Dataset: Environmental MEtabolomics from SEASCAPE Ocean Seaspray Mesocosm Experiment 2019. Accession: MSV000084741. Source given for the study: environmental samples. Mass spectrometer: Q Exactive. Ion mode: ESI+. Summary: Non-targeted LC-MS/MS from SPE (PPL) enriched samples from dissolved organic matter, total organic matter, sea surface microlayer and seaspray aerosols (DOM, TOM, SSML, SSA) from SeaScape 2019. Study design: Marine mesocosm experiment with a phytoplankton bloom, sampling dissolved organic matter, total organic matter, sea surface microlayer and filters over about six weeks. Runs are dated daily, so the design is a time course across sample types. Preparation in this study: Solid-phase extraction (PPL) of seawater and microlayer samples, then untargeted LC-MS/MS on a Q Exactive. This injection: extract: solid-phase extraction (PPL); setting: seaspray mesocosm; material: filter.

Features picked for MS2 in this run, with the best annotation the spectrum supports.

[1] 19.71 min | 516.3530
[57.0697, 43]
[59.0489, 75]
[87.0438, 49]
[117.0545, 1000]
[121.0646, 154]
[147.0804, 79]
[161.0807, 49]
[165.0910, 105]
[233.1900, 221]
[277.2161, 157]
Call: Likely formula C27H46O8 ([M+NH4]+, ion C27H50NO8+). Confidence 0.98.
Structure candidates for C27H46O8 [M+NH4]+, most likely first: COC(=O)COCCOCCOCCOCCOCCOc1ccc(C(C)(C)CC(C)(C)C)cc1 (in silico) (0.23); other (0.77)
Peaks: 57.0697 C4H9+; 59.0489 C3H7O+; 87.0438 C4H7O2+; 117.0545 C5H9O3+; 121.0646 C8H9O+; 147.0804 C10H11O+; 161.0807 C7H13O4+; 165.0910 C10H13O2+; 233.1900 C16H25O+; 277.2161 C18H29O2+

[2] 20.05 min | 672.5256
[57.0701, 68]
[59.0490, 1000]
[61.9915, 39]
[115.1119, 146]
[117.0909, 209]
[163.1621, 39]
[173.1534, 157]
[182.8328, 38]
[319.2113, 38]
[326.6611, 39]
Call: Likely formula C34H70O11 ([M+NH4]+, ion C34H74NO11+). Likely class: Organooxygen compounds. Confidence 0.93.
Structure candidates for C34H70O11 [M+NH4]+, most likely first: CCCCOC(C)COC(C)COC(C)COC(C)COC(C)COC(C)COC(C)COC(C)COC(C)COC(C)CO (0.20); CCCCOCC(C)OCC(C)OCC(C)OCC(C)OCC(C)OCC(C)OCC(C)OCC(C)OCC(C)OCC(C)O (in silico) (0.18); other (0.62)
Peaks: 57.0701 C4H9+; 59.0490 C3H7O+; 115.1119 C7H15O+; 117.0909 C6H13O2+; 173.1534 C10H21O2+

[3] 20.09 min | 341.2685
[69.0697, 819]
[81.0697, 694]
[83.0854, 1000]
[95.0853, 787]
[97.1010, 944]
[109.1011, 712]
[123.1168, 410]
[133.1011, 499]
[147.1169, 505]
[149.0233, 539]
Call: Composition C20H37O4+; not identified further. Likely class: Fatty Acyls. Confidence 1.00.
Peaks: 69.0697 C5H9+; 81.0697 C6H9+; 83.0854 C6H11+; 95.0853 C7H11+; 97.1010 C7H13+; 109.1011 C8H13+; 123.1168 C9H15+; 133.1011 C10H13+; 147.1169 C11H15+

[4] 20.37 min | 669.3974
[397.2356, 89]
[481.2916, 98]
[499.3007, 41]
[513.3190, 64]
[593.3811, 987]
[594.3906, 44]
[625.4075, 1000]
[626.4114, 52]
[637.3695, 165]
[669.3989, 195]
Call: Likely formula C37H58O9 ([M+Na]+, ion C37H58NaO9+). Confidence 0.97.
Peaks: 397.2356 C23H34NaO4+; 481.2916 C28H42NaO5+; 513.3190 C29H46NaO6+; 593.3811 C35H54NaO6+ (loss of C2H4O3); 625.4075 C36H58NaO7+ (loss of CO2); 637.3695 C36H54NaO8+ (loss of CH4O); 669.3989 C37H58NaO9+ precursor

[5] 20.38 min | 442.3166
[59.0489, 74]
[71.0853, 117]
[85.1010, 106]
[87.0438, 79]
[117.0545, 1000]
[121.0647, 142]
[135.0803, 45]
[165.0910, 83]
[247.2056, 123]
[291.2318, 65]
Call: Likely formula C24H40O6 ([M+NH4]+, ion C24H44NO6+). Likely class: Phenol ethers. Confidence 0.98.
Structure candidates for C24H40O6 [M+NH4]+, most likely first: CCCCCCCCCc1ccc(OCCOCCOCCOCC(=O)OC)cc1 (0.43); CCCCCCC(C)(C)c1ccc(OCCOCCOCCOCC(=O)OC)cc1 (in silico) (0.04); other (0.53)
Peaks: 59.0489 C3H7O+; 71.0853 C5H11+; 85.1010 C6H13+; 87.0438 C4H7O2+; 117.0545 C5H9O3+; 121.0647 C8H9O+; 135.0803 C9H11O+; 165.0910 C10H13O2+; 247.2056 C17H27O+; 291.2318 C19H31O2+

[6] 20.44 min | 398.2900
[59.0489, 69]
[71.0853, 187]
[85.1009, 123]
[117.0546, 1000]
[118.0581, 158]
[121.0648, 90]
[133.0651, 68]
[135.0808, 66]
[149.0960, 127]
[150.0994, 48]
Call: Likely formula C22H36O5 ([M+NH4]+, ion C22H40NO5+). Confidence 0.95.
Peaks: 59.0489 C3H7O+; 71.0853 C5H11+; 85.1009 C6H13+; 117.0546 C5H9O3+; 121.0648 C8H9O+; 133.0651 C9H9O+; 135.0808 C9H11O+; 149.0960 C10H13O+

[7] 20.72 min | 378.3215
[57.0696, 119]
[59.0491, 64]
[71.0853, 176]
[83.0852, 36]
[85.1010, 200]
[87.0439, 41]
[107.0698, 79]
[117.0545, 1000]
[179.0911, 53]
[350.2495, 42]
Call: Likely formula C20H40O5 ([M+NH4]+, ion C20H44NO5+). Confidence 0.94.
Structure candidates for C20H40O5 [M+NH4]+, most likely first: methyl 2-[2-(2-tridecoxyethoxy)ethoxy]acetate, CCCCCCCCCCCCCOCCOCCOCC(=O)OC (0.43); 3-[2-(2-tridecoxyethoxy)ethoxy]propanoic acid, CCCCCCCCCCCCCOCCOCCOCCC(=O)O (0.04); other (0.53)
Peaks: 57.0696 C4H9+; 59.0491 C3H7O+; 71.0853 C5H11+; 85.1010 C6H13+; 87.0439 C4H7O2+; 107.0698 C4H11O3+; 117.0545 C5H9O3+; 179.0911 C7H15O5+

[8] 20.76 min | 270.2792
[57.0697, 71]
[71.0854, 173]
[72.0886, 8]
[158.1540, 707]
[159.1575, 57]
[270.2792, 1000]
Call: Likely formula C17H35NO ([M+H]+, ion C17H36NO+). Confidence 0.96.
Structure candidates for C17H35NO [M+H]+, most likely first: N,N-bis(2-ethylhexyl)formamide, CCCCC(CC)CN(C=O)CC(CC)CCCC (0.28); N,N-dioctylformamide, CCCCCCCCN(C=O)CCCCCCCC (0.06); N-octylnonanamide, CCCCCCCCNC(=O)CCCCCCCC (0.04); other (0.62)
Peaks: 57.0697 C4H9+; 71.0854 C5H11+; 158.1540 C9H20NO+; 270.2792 C17H36NO+ precursor

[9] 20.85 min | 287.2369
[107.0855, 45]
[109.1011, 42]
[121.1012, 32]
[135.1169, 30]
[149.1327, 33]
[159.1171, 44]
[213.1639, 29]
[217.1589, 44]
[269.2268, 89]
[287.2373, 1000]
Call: Composition C20H31O+; not identified further. Confidence 1.00.
Peaks: 107.0855 C8H11+; 109.1011 C8H13+; 121.1012 C9H13+; 135.1169 C10H15+; 149.1327 C11H17+; 159.1171 C12H15+; 213.1639 C16H21+ (loss of C4H10O); 217.1589 C15H21O+ (loss of C5H10); 269.2268 C20H29+ (loss of H2O); 287.2373 C20H31O+ precursor

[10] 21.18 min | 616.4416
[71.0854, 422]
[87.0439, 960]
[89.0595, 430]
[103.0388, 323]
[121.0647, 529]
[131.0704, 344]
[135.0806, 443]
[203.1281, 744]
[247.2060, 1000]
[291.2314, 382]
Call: Likely formula C33H58O9 ([M+NH4]+, ion C33H62NO9+). Confidence 0.99.
Peaks: 71.0854 C5H11+; 87.0439 C4H7O2+; 103.0388 C4H7O3+; 121.0647 C8H9O+; 131.0704 C6H11O3+; 135.0806 C9H11O+; 203.1281 C10H19O4+; 247.2060 C17H27O+; 291.2314 C19H31O2+

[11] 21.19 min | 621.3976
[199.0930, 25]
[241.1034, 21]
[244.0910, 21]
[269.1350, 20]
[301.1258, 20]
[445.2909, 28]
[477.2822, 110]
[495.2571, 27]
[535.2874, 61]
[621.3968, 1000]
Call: Likely formula C33H58O9 ([M+Na]+, ion C33H58NaO9+). Likely class: Benzene and substituted derivatives. Confidence 0.93.
Peaks: 269.1350 C12H22NaO5+; 301.1258 C12H22NaO7+; 477.2822 C25H42NaO7+; 495.2571 C24H40NaO9+; 535.2874 C27H44NaO9+ (loss of C6H14); 621.3968 C33H58NaO9+ precursor

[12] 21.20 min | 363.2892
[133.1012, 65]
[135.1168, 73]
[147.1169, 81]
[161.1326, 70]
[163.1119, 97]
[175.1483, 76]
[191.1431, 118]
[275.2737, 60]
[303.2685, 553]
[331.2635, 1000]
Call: Composition C23H39O3+; not identified further. Confidence 1.00.
Peaks: 133.1012 C10H13+; 135.1168 C10H15+; 147.1169 C11H15+; 161.1326 C12H17+; 163.1119 C11H15O+; 175.1483 C13H19+; 191.1431 C13H19O+; 275.2737 C20H35+ (loss of C3H4O3); 303.2685 C21H35O+ (loss of C2H4O2); 331.2635 C22H35O2+ (loss of CH4O)

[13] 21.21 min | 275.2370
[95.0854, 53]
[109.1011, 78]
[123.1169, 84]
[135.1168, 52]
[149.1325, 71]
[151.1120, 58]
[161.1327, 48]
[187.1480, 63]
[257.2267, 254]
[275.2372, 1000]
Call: Composition C19H31O+; not identified further. Confidence 1.00.
Peaks: 95.0854 C7H11+; 109.1011 C8H13+; 123.1169 C9H15+; 135.1168 C10H15+; 149.1325 C11H17+; 151.1120 C10H15O+; 161.1327 C12H17+; 187.1480 C14H19+ (loss of C5H12O); 257.2267 C19H29+ (loss of H2O); 275.2372 C19H31O+ precursor

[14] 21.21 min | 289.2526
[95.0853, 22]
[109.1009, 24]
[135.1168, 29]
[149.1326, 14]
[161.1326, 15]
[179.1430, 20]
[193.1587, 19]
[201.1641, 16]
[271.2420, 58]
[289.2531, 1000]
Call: Composition C20H33O+; not identified further. Confidence 1.00.
Peaks: 95.0853 C7H11+; 109.1009 C8H13+; 135.1168 C10H15+; 149.1326 C11H17+; 161.1326 C12H17+; 179.1430 C12H19O+; 193.1587 C13H21O+ (loss of C7H12); 201.1641 C15H21+ (loss of C5H12O); 271.2420 C20H31+ (loss of H2O); 289.2531 C20H33O+ precursor

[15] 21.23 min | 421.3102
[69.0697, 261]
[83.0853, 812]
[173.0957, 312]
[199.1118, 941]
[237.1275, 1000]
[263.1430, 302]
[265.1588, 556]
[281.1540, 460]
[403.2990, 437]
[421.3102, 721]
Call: Composition C29H41O2+; not identified further. Confidence 0.94.
Peaks: 69.0697 C5H9+; 83.0853 C6H11+; 173.0957 C12H13O+; 199.1118 C14H15O+; 237.1275 C17H17O+; 263.1430 C19H19O+; 265.1588 C19H21O+; 281.1540 C19H21O2+; 403.2990 C29H39O+ (loss of H2O); 421.3102 C29H41O2+ precursor

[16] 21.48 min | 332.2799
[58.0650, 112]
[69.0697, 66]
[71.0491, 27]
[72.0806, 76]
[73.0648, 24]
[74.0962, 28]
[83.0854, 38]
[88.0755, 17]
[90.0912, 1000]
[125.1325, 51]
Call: Best ion formula, uncertain: C18H38NO4+. Confidence 0.87.
Peaks: 58.0650 C3H8N+; 69.0697 C5H9+; 72.0806 C4H10N+; 90.0912 C4H12NO+; 125.1325 C9H17+

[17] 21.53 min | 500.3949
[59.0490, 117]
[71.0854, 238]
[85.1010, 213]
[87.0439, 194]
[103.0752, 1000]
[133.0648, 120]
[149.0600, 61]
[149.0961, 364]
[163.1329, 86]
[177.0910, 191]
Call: Composition C28H54NO6+; not identified further. Likely class: Phenol ethers. Confidence 0.96.
Peaks: 59.0490 C3H7O+; 71.0854 C5H11+; 85.1010 C6H13+; 87.0439 C4H7O2+; 103.0752 C5H11O2+; 133.0648 C9H9O+; 149.0600 C9H9O2+; 149.0961 C10H13O+; 163.1329 C8H19O3+; 177.0910 C11H13O2+

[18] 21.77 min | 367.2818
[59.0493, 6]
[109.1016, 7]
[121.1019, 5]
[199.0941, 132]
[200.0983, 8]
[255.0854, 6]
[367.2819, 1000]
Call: Composition C20H40NaO4+; not identified further. Confidence 0.91.
Peaks: 59.0493 C3H7O+; 109.1016 C8H13+; 121.1019 C9H13+; 199.0941 C8H16NaO4+; 367.2819 C20H40NaO4+ precursor

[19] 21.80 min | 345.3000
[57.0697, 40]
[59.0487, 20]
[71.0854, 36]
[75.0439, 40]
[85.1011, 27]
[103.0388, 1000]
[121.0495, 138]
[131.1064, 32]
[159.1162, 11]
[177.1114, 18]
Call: Likely formula C20H40O4 ([M+H]+, ion C20H41O4+). Confidence 0.99.
Peaks: 57.0697 C4H9+; 75.0439 C3H7O2+; 103.0388 C4H7O3+; 121.0495 C4H9O4+

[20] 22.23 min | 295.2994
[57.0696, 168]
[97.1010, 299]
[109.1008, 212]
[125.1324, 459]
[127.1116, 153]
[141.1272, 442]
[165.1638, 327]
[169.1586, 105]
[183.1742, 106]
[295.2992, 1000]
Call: Composition C20H39O+; not identified further. Confidence 0.92.
Peaks: 57.0696 C4H9+; 97.1010 C7H13+; 109.1008 C8H13+; 125.1324 C9H17+; 127.1116 C8H15O+; 141.1272 C9H17O+; 165.1638 C12H21+; 169.1586 C11H21O+; 183.1742 C12H23O+; 295.2992 C20H39O+ precursor

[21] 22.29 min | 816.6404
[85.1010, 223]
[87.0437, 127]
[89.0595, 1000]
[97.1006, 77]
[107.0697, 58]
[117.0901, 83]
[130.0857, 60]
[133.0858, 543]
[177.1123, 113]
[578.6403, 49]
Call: Likely formula C42H86O13 ([M+NH4]+, ion C42H90NO13+). Likely class: Organooxygen compounds. Confidence 0.94.
Structure candidates for C42H86O13 [M+NH4]+, most likely first: CCCCCCCCCCCCCCCCCCOCCOCCOCCOCCOCCOCCOCCOCCOCCOCCOCCOCCO (0.48); CCCCCCCCC(CCCCCCCC)COCCOCCOCCOCCOCCOCCOCCOCCOCCOCCOCCOCCO (0.03); other (0.49)
Peaks: 85.1010 C6H13+; 87.0437 C4H7O2+; 89.0595 C4H9O2+; 97.1006 C7H13+; 107.0697 C4H11O3+; 117.0901 C6H13O2+; 133.0858 C6H13O3+; 177.1123 C8H17O4+

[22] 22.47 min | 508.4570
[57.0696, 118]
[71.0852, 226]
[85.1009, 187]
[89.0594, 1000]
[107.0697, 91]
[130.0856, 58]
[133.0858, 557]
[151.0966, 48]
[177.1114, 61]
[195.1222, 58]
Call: Likely formula C28H58O6 ([M+NH4]+, ion C28H62NO6+). Likely class: Organooxygen compounds. Confidence 0.91.
Structure candidates for C28H58O6 [M+NH4]+, most likely first: 2-[2-[2-[2-(2-octadecoxyethoxy)ethoxy]ethoxy]ethoxy]ethanol, CCCCCCCCCCCCCCCCCCOCCOCCOCCOCCOCCO (0.49); other (0.51)
Peaks: 57.0696 C4H9+; 71.0852 C5H11+; 85.1009 C6H13+; 107.0697 C4H11O3+; 151.0966 C6H15O4+; 195.1222 C8H19O5+

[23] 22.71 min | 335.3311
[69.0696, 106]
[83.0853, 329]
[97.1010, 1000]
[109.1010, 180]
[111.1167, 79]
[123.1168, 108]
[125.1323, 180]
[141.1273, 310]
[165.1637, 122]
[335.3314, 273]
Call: Composition C23H43O+; not identified further. Confidence 0.91.
Peaks: 69.0696 C5H9+; 83.0853 C6H11+; 97.1010 C7H13+; 109.1010 C8H13+; 111.1167 C8H15+; 123.1168 C9H15+; 125.1323 C9H17+; 141.1273 C9H17O+; 165.1637 C12H21+; 335.3314 C23H43O+ precursor

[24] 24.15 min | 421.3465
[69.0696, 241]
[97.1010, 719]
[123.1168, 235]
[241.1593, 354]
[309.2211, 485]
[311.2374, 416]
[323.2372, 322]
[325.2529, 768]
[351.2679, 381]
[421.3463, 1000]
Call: Composition C30H45O+; not identified further. Confidence 0.93.
Peaks: 69.0696 C5H9+; 97.1010 C7H13+; 123.1168 C9H15+; 241.1593 C17H21O+; 309.2211 C22H29O+; 311.2374 C22H31O+; 323.2372 C23H31O+ (loss of C7H14); 325.2529 C23H33O+ (loss of C7H12); 351.2679 C25H35O+ (loss of C5H10); 421.3463 C30H45O+ precursor

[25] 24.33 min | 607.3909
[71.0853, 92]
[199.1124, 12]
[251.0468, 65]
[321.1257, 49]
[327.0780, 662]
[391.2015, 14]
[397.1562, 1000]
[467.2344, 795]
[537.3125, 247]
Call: Likely formula C38H55O4P ([M+H]+, ion C38H56O4P+). Likely class: Organic phosphoric acids and derivatives. Confidence 0.96.
Structure candidates for C38H55O4P [M+H]+, most likely first: CCC(C)(C)c1ccc(OP(=O)(Oc2ccccc2)Oc2ccc(C(C)(C)CC)cc2C(C)(C)CC)c(C(C)(C)CC)c1 (in silico) (0.11); CCC(C)(C)c1ccc(OP(=O)(Oc2ccc(C(C)(C)CC)cc2)Oc2ccc(C(C)(C)CC)cc2C(C)(C)CC)cc1 (in silico) (0.05); other (0.84)
Peaks: 71.0853 C5H11+; 251.0468 C12H12O4P+; 321.1257 C17H22O4P+; 327.0780 C18H16O4P+; 397.1562 C23H26O4P+; 467.2344 C28H36O4P+; 537.3125 C33H46O4P+ (loss of C5H10)

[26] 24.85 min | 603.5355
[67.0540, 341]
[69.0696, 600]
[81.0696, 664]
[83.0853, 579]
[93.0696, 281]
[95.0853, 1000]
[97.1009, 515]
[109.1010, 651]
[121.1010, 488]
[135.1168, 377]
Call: Likely formula C39H72O5 ([M+H-H2O]+, ion C39H71O4+). Confidence 0.95.
Peaks: 67.0540 C5H7+; 69.0696 C5H9+; 81.0696 C6H9+; 83.0853 C6H11+; 93.0696 C7H9+; 95.0853 C7H11+; 97.1009 C7H13+; 109.1010 C8H13+; 121.1010 C9H13+; 135.1168 C10H15+
